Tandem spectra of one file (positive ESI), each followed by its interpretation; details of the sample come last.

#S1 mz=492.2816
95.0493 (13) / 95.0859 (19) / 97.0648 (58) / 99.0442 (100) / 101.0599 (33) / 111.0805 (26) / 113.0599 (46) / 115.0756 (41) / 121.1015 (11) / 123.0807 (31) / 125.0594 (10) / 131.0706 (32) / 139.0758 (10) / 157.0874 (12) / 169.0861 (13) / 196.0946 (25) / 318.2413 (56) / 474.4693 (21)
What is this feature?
Composition C23H42NO10+; not identified further. tR 232 s.
Assigned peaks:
95.0493 C6H7O+
95.0859 C7H11+
97.0648 C6H9O+
99.0442 C5H7O2+
101.0599 C5H9O2+
111.0805 C7H11O+
113.0599 C6H9O2+
115.0756 C6H11O2+
121.1015 C9H13+
123.0807 C8H11O+
125.0594 C7H9O2+
131.0706 C6H11O3+
139.0758 C8H11O2+
169.0861 C9H13O3+

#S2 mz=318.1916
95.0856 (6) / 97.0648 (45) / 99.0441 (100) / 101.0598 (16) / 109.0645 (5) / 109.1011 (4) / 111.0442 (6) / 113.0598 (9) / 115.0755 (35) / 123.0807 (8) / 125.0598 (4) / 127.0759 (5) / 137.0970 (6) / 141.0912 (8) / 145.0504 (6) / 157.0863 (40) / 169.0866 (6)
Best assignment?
Composition C15H28NO6+; not identified further. tR 254 s.
Assigned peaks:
95.0856 C7H11+
97.0648 C6H9O+
99.0441 C5H7O2+
101.0598 C5H9O2+
109.0645 C7H9O+
109.1011 C8H13+
111.0442 C6H7O2+
113.0598 C6H9O2+
115.0755 C6H11O2+
123.0807 C8H11O+
125.0598 C7H9O2+
127.0759 C7H11O2+
137.0970 C9H13O+
141.0912 C8H13O2+
145.0504 C6H9O4+
157.0863 C8H13O3+
169.0866 C9H13O3+

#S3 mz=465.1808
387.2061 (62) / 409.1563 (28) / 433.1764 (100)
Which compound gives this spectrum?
Unknown. tR 270 s.

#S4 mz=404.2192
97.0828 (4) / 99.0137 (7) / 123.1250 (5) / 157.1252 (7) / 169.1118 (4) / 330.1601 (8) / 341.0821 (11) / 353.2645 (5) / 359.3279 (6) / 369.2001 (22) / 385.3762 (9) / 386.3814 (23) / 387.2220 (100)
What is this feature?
Unknown. tR 283 s.

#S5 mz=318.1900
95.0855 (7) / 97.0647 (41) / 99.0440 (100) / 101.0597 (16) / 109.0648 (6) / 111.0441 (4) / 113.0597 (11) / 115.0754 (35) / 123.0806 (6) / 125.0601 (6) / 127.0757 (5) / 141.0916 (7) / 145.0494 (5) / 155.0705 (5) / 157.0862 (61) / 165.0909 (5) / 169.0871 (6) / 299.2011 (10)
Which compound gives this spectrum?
Ion C15H28NO6+, likely [M+NH4]+ of C15H24O6; structure open. tR 295 s.
Assigned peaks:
95.0855 C7H11+
97.0647 C6H9O+
99.0440 C5H7O2+
101.0597 C5H9O2+
109.0648 C7H9O+
111.0441 C6H7O2+
113.0597 C6H9O2+
115.0754 C6H11O2+
123.0806 C8H11O+
125.0601 C7H9O2+
127.0757 C7H11O2+
141.0916 C8H13O2+
145.0494 C6H9O4+
155.0705 C8H11O3+
157.0862 C8H13O3+
165.0909 C10H13O2+
169.0871 C9H13O3+

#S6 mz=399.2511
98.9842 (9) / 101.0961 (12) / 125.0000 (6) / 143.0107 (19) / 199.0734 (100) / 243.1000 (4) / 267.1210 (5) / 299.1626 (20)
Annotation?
C18H39O7P, [M+H]+: Tri(butoxyethyl)phosphate or an isomer (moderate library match). CCCCOCCOP(=O)(OCCOCCCC)OCCOCCCC. Class: Organic phosphoric acids and derivatives. tR 296 s.
Assigned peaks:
125.0000 C2H6O4P+
143.0107 C2H8O5P+
199.0734 C6H16O5P+
243.1000 C8H20O6P+
299.1626 C12H28O6P+

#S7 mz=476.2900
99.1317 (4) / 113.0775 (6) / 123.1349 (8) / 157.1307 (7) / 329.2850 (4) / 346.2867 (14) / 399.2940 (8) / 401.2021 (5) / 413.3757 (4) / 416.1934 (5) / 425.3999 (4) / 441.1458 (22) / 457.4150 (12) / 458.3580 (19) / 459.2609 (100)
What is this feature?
No confident match or formula. tR 303 s.

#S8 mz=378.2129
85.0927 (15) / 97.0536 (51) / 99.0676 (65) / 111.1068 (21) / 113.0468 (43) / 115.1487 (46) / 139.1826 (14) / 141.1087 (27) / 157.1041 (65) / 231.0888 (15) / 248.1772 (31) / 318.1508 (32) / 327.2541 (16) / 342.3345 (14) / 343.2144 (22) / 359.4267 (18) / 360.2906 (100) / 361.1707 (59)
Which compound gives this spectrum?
No annotation. tR 337 s.

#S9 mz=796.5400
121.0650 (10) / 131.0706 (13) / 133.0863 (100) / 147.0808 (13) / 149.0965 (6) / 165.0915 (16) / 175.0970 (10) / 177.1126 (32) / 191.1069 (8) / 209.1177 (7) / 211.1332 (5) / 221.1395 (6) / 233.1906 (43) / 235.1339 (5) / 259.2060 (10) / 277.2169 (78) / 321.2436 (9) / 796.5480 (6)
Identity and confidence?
Ion C40H78NO14+, likely [M+NH4]+ of C40H74O14; structure open. tR 337 s.
Assigned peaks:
121.0650 C8H9O+
131.0706 C6H11O3+
133.0863 C6H13O3+
147.0808 C10H11O+
149.0965 C10H13O+
165.0915 C10H13O2+
175.0970 C8H15O4+
177.1126 C8H17O4+
191.1069 C12H15O2+
209.1177 C12H17O3+
211.1332 C12H19O3+
221.1395 C10H21O5+
233.1906 C16H25O+
235.1339 C14H19O3+
259.2060 C18H27O+
277.2169 C18H29O2+
321.2436 C20H33O3+
796.5480 C40H78NO14+ (precursor)
Structure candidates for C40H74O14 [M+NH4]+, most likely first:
Triton X-100.13, CC(C)(C)CC(C)(C)c1ccc(OCCOCCOCCOCCOCCOCCOCCOCCOCCOCCOCCOCCOCCO)cc1, p=46%
CCCCCCCCc1ccc(OCCOCCOCCOCCOCCOCCOCCOCCOCCOCCOCCOCCOCCO)cc1, p=13%
none of these, p=41%

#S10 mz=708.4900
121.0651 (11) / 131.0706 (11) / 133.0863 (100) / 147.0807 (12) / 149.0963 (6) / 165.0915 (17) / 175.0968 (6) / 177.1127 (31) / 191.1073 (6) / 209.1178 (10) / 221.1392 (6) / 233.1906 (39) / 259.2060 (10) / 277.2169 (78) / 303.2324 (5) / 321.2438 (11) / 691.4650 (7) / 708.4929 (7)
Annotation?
Ion C36H70NO12+, likely [M+NH4]+ of C36H66O12; structure open. tR 346 s.
Assigned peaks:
121.0651 C8H9O+
131.0706 C6H11O3+
133.0863 C6H13O3+
147.0807 C10H11O+
149.0963 C10H13O+
165.0915 C10H13O2+
175.0968 C8H15O4+
177.1127 C8H17O4+
191.1073 C12H15O2+
209.1178 C12H17O3+
221.1392 C10H21O5+
233.1906 C16H25O+
259.2060 C18H27O+
277.2169 C18H29O2+
303.2324 C20H31O2+
321.2438 C20H33O3+
691.4650 C36H67O12+ (NH3 lost)
708.4929 C36H70NO12+ (precursor)
Structure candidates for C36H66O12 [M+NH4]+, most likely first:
Octoxynol-11, CC(C)(C)CC(C)(C)c1ccc(OCCOCCOCCOCCOCCOCCOCCOCCOCCOCCOCCO)cc1, p=44%
CCCCCCCCc1ccc(OCCOCCOCCOCCOCCOCCOCCOCCOCCOCCOCCO)cc1, p=20%
none of these, p=36%

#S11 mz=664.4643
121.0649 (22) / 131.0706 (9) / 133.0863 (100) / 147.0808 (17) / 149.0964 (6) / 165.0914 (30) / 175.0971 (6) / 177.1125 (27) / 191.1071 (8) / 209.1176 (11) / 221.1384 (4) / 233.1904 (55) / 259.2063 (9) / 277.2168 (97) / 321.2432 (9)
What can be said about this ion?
Ion C34H66NO11+, likely [M+NH4]+ of C34H62O11; structure open. Likely class: Benzene and substituted derivatives. tR 347 s.
Assigned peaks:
121.0649 C8H9O+
131.0706 C6H11O3+
133.0863 C6H13O3+
147.0808 C10H11O+
149.0964 C10H13O+
165.0914 C10H13O2+
175.0971 C8H15O4+
177.1125 C8H17O4+
191.1071 C12H15O2+
209.1176 C12H17O3+
221.1384 C10H21O5+
233.1904 C16H25O+
259.2063 C18H27O+
277.2168 C18H29O2+
321.2432 C20H33O3+
Structure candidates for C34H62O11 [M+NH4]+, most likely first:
Oxtoxynol-10, CC(C)(C)CC(C)(C)c1ccc(OCCOCCOCCOCCOCCOCCOCCOCCOCCOCCO)cc1, p=47%
CCCCCCCCc1ccc(OCCOCCOCCOCCOCCOCCOCCOCCOCCOCCO)cc1, p=9%
CCCCCC(C)(C)c1ccc(OCCOCCOCCOCCOCCOCCOCCOCCOCCOCCO)cc1, p=3%
none of these, p=41%

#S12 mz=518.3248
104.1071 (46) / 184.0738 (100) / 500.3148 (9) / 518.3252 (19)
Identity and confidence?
lysophosphatidylcholine; LPC 18:3; C26H48NO7P; [M+H]+. tR 376 s.
Assigned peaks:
104.1071 C5H14NO+
184.0738 C5H15NO4P+
500.3148 C26H47NO6P+ (H2O lost)
518.3252 C26H49NO7P+ (precursor)

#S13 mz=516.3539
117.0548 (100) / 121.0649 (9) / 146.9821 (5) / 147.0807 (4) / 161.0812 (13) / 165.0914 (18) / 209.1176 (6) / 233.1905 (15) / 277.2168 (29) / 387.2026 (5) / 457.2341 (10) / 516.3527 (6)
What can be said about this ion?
Ion C27H50NO8+, likely [M+NH4]+ of C27H46O8; structure open. Likely class: Benzene and substituted derivatives. tR 385 s.
Assigned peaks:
117.0548 C5H9O3+
121.0649 C8H9O+
147.0807 C10H11O+
161.0812 C7H13O4+
165.0914 C10H13O2+
209.1176 C12H17O3+
233.1905 C16H25O+
277.2168 C18H29O2+
387.2026 C19H31O8+
516.3527 C27H50NO8+ (precursor)
Structure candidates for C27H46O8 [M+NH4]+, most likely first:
COC(=O)COCCOCCOCCOCCOCCOc1ccc(C(C)(C)CC(C)(C)C)cc1 (in silico), p=23%
none of these, p=77%

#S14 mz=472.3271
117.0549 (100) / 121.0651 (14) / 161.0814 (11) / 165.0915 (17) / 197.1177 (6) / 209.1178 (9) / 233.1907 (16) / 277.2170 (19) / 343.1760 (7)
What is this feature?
Ion C25H46NO7+, likely [M+NH4]+ of C25H42O7; structure open. Likely class: Benzene and substituted derivatives. tR 392 s.
Assigned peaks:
117.0549 C5H9O3+
121.0651 C8H9O+
161.0814 C7H13O4+
165.0915 C10H13O2+
197.1177 C11H17O3+
209.1178 C12H17O3+
233.1907 C16H25O+
277.2170 C18H29O2+
343.1760 C17H27O7+
Structure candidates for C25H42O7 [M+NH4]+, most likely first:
COC(=O)COCCOCCOCCOCCOc1ccc(C(C)(C)CC(C)(C)C)cc1 (in silico), p=21%
CCCCCCCCc1ccc(OCCOCCOCCOCCOCC(=O)OC)cc1, p=4%
none of these, p=75%

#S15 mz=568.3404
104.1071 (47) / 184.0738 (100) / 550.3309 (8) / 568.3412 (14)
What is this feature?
lysophosphatidylcholine; LPC 22:6; C30H50NO7P; [M+H]+. tR 399 s.
Assigned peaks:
104.1071 C5H14NO+
184.0738 C5H15NO4P+
550.3309 C30H49NO6P+ (H2O lost)
568.3412 C30H51NO7P+ (precursor)

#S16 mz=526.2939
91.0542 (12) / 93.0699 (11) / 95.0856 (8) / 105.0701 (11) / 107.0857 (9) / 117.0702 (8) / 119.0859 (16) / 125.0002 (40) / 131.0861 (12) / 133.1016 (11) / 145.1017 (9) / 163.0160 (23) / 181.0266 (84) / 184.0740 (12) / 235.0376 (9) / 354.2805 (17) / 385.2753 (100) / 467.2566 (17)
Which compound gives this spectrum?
Composition C27H45NO7P+; not identified further. Likely class: Glycerophospholipids. tR 403 s.
Assigned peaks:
91.0542 C7H7+
93.0699 C7H9+
95.0856 C7H11+
105.0701 C8H9+
107.0857 C8H11+
117.0702 C9H9+
119.0859 C9H11+
125.0002 C2H6O4P+
131.0861 C10H11+
133.1016 C10H13+
145.1017 C11H13+
163.0160 C5H8O4P+
181.0266 C5H10O5P+
184.0740 C5H15NO4P+
235.0376 C8H12O6P+
354.2805 C24H36NO+
385.2753 C25H37O3+
467.2566 C25H40O6P+ (C2H5NO lost)

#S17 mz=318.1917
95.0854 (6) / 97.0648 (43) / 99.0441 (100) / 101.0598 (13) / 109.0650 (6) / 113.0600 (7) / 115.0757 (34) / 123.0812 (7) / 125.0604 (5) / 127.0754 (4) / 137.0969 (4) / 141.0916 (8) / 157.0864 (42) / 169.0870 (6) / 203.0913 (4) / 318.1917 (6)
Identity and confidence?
Composition C15H28NO6+; not identified further. tR 406 s.
Assigned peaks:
95.0854 C7H11+
97.0648 C6H9O+
99.0441 C5H7O2+
101.0598 C5H9O2+
109.0650 C7H9O+
113.0600 C6H9O2+
115.0757 C6H11O2+
123.0812 C8H11O+
125.0604 C7H9O2+
127.0754 C7H11O2+
137.0969 C9H13O+
141.0916 C8H13O2+
157.0864 C8H13O3+
169.0870 C9H13O3+
203.0913 C9H15O5+
318.1917 C15H28NO6+ (precursor)

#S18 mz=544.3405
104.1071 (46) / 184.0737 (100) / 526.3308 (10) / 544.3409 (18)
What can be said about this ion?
[M+H]+ of LPC 20:4, C28H50NO7P (rule-based lipid annotation). tR 408 s.
Assigned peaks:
104.1071 C5H14NO+
184.0737 C5H15NO4P+
526.3308 C28H49NO6P+ (H2O lost)
544.3409 C28H51NO7P+ (precursor)

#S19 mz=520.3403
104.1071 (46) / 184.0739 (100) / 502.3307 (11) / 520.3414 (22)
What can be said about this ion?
lysophosphatidylcholine; LPC 18:2; C26H50NO7P; [M+H]+. tR 420 s.
Assigned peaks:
104.1071 C5H14NO+
184.0739 C5H15NO4P+
502.3307 C26H49NO6P+ (H2O lost)
520.3414 C26H51NO7P+ (precursor)

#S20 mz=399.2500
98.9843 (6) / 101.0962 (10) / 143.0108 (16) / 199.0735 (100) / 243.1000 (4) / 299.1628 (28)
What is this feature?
[M+H]+ of Tri(butoxyethyl)phosphate (C18H39O7P); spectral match. CCCCOCCOP(=O)(OCCOCCCC)OCCOCCCC. (Organic acids and derivatives > Organic phosphoric acids and derivatives). tR 426 s.
Assigned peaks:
98.9843 H4O4P+
101.0962 C6H13O+ (piece *CCOCCCC)
143.0108 C2H8O5P+
199.0735 C6H16O5P+
243.1000 C8H20O6P+
299.1628 C12H28O6P+ (piece *OP(=O)(OCCOCCCC)OCCOCCCC)

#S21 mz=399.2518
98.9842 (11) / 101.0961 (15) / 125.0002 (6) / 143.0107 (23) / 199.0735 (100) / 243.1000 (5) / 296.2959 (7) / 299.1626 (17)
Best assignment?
[M+H]+ of C18H39O7P. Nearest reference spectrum Tri(butoxyethyl)phosphate, CCCCOCCOP(=O)(OCCOCCCC)OCCOCCCC; the fit is partial, so an isomer is as likely. Class: Organic acids and derivatives / Organic phosphoric acids and derivatives. tR 435 s.
Assigned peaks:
125.0002 C2H6O4P+
143.0107 C2H8O5P+
199.0735 C6H16O5P+
243.1000 C8H20O6P+
299.1626 C12H28O6P+

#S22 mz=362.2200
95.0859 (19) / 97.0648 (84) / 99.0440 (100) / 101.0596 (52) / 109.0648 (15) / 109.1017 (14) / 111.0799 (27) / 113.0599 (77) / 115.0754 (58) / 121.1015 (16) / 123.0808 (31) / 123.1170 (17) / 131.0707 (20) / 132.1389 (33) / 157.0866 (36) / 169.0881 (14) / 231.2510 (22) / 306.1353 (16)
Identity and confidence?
Composition C17H32NO7+; not identified further. tR 436 s.
Assigned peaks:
95.0859 C7H11+
97.0648 C6H9O+
99.0440 C5H7O2+
101.0596 C5H9O2+
109.0648 C7H9O+
109.1017 C8H13+
111.0799 C7H11O+
113.0599 C6H9O2+
115.0754 C6H11O2+
121.1015 C9H13+
123.0808 C8H11O+
123.1170 C9H15+
131.0707 C6H11O3+
157.0866 C8H13O3+
169.0881 C12H11N+•

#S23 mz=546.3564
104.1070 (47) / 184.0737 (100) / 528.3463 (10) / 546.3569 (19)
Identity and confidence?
[M+H]+ of LPC 20:3, C28H52NO7P (rule-based lipid annotation). The chain is known only by its carbons and double bonds. tR 442 s.
Assigned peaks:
104.1070 C5H14NO+
184.0737 C5H15NO4P+
528.3463 C28H51NO6P+ (H2O lost)
546.3569 C28H53NO7P+ (precursor)

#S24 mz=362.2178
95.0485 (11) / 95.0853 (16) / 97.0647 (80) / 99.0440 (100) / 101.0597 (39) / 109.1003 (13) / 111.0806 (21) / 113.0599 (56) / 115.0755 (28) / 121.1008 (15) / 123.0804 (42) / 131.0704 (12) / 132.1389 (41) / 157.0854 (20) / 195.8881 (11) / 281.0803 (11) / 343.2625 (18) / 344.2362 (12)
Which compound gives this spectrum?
Composition C17H32NO7+; not identified further. tR 445 s.
Assigned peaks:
95.0485 C6H7O+
95.0853 C7H11+
97.0647 C6H9O+
99.0440 C5H7O2+
101.0597 C5H9O2+
111.0806 C7H11O+
113.0599 C6H9O2+
115.0755 C6H11O2+
121.1008 C9H13+
123.0804 C8H11O+
131.0704 C6H11O3+
157.0854 C8H13O3+

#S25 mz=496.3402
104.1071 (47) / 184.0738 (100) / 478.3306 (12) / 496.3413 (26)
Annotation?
lysophosphatidylcholine; LPC 16:0; C24H50NO7P; [M+H]+. tR 460 s.
Assigned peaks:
104.1071 C5H14NO+
184.0738 C5H15NO4P+
478.3306 C24H49NO6P+ (H2O lost)
496.3413 C24H51NO7P+ (precursor)

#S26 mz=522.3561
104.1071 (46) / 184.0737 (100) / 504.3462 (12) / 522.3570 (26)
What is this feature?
Lipid: LPC 18:1 (C26H52NO7P, [M+H]+). tR 464 s.
Assigned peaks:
104.1071 C5H14NO+
184.0737 C5H15NO4P+
504.3462 C26H51NO6P+ (H2O lost)
522.3570 C26H53NO7P+ (precursor)

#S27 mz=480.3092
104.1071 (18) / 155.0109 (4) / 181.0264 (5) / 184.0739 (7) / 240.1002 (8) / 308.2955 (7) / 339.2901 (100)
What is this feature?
Composition C23H47NO7P+; not identified further. Likely class: Glycerophospholipids. tR 478 s.
Assigned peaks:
104.1071 C5H14NO+
155.0109 C3H8O5P+
181.0264 C5H10O5P+
184.0739 C5H15NO4P+
240.1002 C8H19NO5P+
308.2955 C20H38NO+
339.2901 C21H39O3+

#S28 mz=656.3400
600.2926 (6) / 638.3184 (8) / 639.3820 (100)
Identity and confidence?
Unassigned. tR 482 s.

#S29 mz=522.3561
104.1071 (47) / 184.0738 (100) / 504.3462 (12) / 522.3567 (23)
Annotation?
Level 3: LPC 18:1 | C26H52NO7P | [M+H]+. tR 485 s.
Assigned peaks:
104.1071 C5H14NO+
184.0738 C5H15NO4P+
504.3462 C26H51NO6P+ (H2O lost)
522.3567 C26H53NO7P+ (precursor)

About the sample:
Species: Homo sapiens
Mass spectrometer: LTQ Velos ETD
Material: blood plasma
Method: LC-MS/MS lipidomics, positive mode
Data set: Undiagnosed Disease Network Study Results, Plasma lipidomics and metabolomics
